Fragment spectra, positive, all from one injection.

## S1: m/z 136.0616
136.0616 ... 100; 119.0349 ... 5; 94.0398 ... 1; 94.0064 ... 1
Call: Composition C5H6N5+; not identified further. Energy setting: 27.5.

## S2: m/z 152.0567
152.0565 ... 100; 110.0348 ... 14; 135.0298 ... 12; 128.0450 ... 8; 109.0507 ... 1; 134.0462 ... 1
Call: Fragment formulas: 135.0298 C5H3N4O+, 110.0348 C4H4N3O+, 109.0507 C4H5N4+. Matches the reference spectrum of guanine. Formula C5H5N5O, ion [M+H]+, structure [nH]1c(N)nc(=O)c2[nH]cnc12. Isomers are not excluded. Class: Organoheterocyclic compounds / Imidazopyrimidines. Energy setting: 27.5.

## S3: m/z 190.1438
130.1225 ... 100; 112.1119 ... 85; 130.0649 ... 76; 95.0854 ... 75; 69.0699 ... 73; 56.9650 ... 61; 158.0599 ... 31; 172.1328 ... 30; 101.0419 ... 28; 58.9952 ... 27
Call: Composition C9H20NO3+; not identified further. Energy setting: 27.5.

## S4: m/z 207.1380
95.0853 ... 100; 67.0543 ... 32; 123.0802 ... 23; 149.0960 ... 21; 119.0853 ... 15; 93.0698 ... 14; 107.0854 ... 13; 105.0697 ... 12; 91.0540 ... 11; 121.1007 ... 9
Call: Composition C13H19O2+; not identified further. Energy setting: 27.5.
Candidates for C13H18O2 [M+H]+, with the chance of each: 4-Oxo-b-ionone, CC(=O)C=CC1=C(C)C(=O)CCC1(C)C (8%) | 3,5,5-trimethyl-4-[(E)-3-oxobut-1-enyl]cyclohex-2-en-1-one, CC(=O)C=CC1C(C)=CC(=O)CC1(C)C (5%) | none of these (87%)

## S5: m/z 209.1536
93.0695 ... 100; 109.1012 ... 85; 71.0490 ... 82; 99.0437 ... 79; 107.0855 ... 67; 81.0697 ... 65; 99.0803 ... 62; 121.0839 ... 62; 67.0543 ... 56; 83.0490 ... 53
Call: Fragment formulas: 109.1012 C8H13+, 93.0695 C7H9+. C13H21O2+ fits the precursor and fragments; [M+H]+ of C13H20O2. Structure not assigned. Energy setting: 27.5.

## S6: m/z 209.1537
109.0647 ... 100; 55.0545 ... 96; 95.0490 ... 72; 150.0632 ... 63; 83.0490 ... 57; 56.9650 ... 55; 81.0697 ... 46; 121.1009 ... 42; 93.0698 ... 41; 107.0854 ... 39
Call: Composition C13H21O2+; not identified further. Energy setting: 27.5.

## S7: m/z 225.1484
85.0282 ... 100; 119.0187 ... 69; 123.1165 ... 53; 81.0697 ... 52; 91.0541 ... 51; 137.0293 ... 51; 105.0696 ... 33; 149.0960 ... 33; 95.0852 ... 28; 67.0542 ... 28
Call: Likely formula C13H20O3 ([M+H]+, ion C13H21O3+). Energy setting: 27.5.

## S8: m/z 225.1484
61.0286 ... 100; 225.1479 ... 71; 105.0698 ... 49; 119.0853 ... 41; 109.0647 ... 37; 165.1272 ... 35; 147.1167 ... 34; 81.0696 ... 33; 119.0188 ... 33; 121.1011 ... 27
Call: Composition C13H21O3+; not identified further. Energy setting: 27.5.

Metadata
Species named by the depositors: Triticum aestivum
Acquired on: Q Exactive
Study: Reference metabolome of Triticum aestivum, several tissues, redundant spectra removed
